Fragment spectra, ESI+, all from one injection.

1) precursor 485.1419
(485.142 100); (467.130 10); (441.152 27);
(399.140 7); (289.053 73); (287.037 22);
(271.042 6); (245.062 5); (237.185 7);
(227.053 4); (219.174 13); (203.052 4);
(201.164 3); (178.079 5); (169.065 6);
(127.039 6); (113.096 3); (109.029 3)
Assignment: C23H26NaO10+; most likely C23H26O10 as [M+Na]+. No structure assigned. Retention 6.4 min.
Ranked candidates for C23H26O10 [M+Na]+: 13% CC#CC#CC#CC=CC=CC(CCO)OC1OC(COC(=O)CC(=O)O)C(O)C(O)C1O (in silico); 87% other
Peaks: 485.142 C23H26NaO10+ precursor; 467.130 C23H24NaO9+ loss of H2O; 441.152 C22H26NaO8+ loss of CO2; 289.053 C9H14NaO9+; 287.037 C9H12NaO9+; 271.042 C9H12NaO8+; 227.053 C8H12NaO6+; 219.174 C15H23O+; 203.052 C6H12NaO6+; 201.164 C15H21+; 169.065 C12H9O+; 127.039 C6H7O3+; 113.096 C7H13O+; 109.029 C6H5O2+

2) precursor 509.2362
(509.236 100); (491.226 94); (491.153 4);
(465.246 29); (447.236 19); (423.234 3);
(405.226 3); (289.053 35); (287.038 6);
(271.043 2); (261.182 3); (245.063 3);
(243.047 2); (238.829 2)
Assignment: C24H38NaO10+; most likely C24H38O10 as [M+Na]+. No structure assigned. Retention 6.3 min.
Peaks: 509.236 C24H38NaO10+ precursor; 491.226 C24H36NaO9+ loss of H2O; 465.246 C23H38NaO8+ loss of CO2; 447.236 C23H36NaO7+ loss of CH2O3; 289.053 C9H14NaO9+; 287.038 C9H12NaO9+

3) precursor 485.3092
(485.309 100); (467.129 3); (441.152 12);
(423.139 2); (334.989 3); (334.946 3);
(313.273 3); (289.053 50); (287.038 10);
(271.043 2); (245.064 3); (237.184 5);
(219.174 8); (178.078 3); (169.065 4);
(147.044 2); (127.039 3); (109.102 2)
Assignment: No confident match or formula. Retention 6.4 min.

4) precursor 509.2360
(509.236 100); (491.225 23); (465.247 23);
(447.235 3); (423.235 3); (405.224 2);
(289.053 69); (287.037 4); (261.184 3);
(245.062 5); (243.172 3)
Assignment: C24H38NaO10+; most likely C24H38O10 as [M+Na]+. No structure assigned. Retention 6.3 min.
Peaks: 509.236 C24H38NaO10+ precursor; 491.225 C24H36NaO9+ loss of H2O; 465.247 C23H38NaO8+ loss of CO2; 447.235 C23H36NaO7+ loss of CH2O3; 423.235 C21H36NaO7+ loss of C3H2O3; 289.053 C9H14NaO9+; 287.037 C9H12NaO9+; 245.062 C8H14NaO7+; 243.172 C15H24NaO+

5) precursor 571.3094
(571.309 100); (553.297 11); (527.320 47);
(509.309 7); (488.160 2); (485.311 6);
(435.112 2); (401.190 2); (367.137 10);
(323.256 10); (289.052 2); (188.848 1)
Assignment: C27H48NaO11+; most likely C27H48O11 as [M+Na]+. No structure assigned. Retention 6.4 min.
Peaks: 571.309 C27H48NaO11+ precursor; 553.297 C27H46NaO10+ loss of H2O; 527.320 C26H48NaO9+ loss of CO2; 509.309 C26H46NaO8+ loss of CH2O3; 367.137 C16H24NaO8+; 323.256 C18H36NaO3+; 289.052 C9H14NaO9+

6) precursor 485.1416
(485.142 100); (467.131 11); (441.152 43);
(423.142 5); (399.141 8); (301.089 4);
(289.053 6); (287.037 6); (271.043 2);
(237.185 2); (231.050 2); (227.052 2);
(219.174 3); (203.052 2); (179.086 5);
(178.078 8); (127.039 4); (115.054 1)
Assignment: C23H26NaO10+; most likely C23H26O10 as [M+Na]+. No structure assigned. Retention 6.3 min.
Peaks: 485.142 C23H26NaO10+ precursor; 467.131 C23H24NaO9+ loss of H2O; 441.152 C22H26NaO8+ loss of CO2; 423.142 C22H24NaO7+ loss of CH2O3; 399.141 C20H24NaO7+ loss of C3H2O3; 301.089 C11H18NaO8+; 289.053 C9H14NaO9+; 287.037 C9H12NaO9+; 271.043 C9H12NaO8+; 227.052 C8H12NaO6+; 219.174 C15H23O+; 179.086 C14H11+; 178.078 C14H10+•; 127.039 C6H7O3+

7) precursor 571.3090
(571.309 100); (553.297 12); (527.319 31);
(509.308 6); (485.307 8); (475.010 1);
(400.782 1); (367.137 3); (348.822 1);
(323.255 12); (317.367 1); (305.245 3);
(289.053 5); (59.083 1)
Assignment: C27H48NaO11+; most likely C27H48O11 as [M+Na]+. No structure assigned. Retention 6.3 min.
Peaks: 571.309 C27H48NaO11+ precursor; 553.297 C27H46NaO10+ loss of H2O; 527.319 C26H48NaO9+ loss of CO2; 509.308 C26H46NaO8+ loss of CH2O3; 485.307 C24H46NaO8+ loss of C3H2O3; 367.137 C16H24NaO8+; 323.255 C18H36NaO3+; 305.245 C18H34NaO2+; 289.053 C9H14NaO9+

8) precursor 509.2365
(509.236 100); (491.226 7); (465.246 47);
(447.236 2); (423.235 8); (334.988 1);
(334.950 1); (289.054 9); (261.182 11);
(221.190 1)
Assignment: C24H38NaO10+; most likely C24H38O10 as [M+Na]+. No structure assigned. Retention 6.4 min.
Peaks: 509.236 C24H38NaO10+ precursor; 491.226 C24H36NaO9+ loss of H2O; 465.246 C23H38NaO8+ loss of CO2; 447.236 C23H36NaO7+ loss of CH2O3; 423.235 C21H36NaO7+ loss of C3H2O3; 289.054 C9H14NaO9+; 261.182 C15H26NaO2+

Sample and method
Species: Cirsium pitcheri
Instrument: Orbitrap Fusion
Study design: Survey of n-butanol extracts of many plant species and tissues (leaf, stem, flower) collected from a botanical garden, analysed by LC-MS/MS for plant peptides and metabolites. Each species and tissue is mostly a single extract, so the design does not support matched comparisons.
Setting: botanical garden, adult live plants
Material: leaf
Data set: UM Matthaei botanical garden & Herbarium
Keywords: Plant peptides
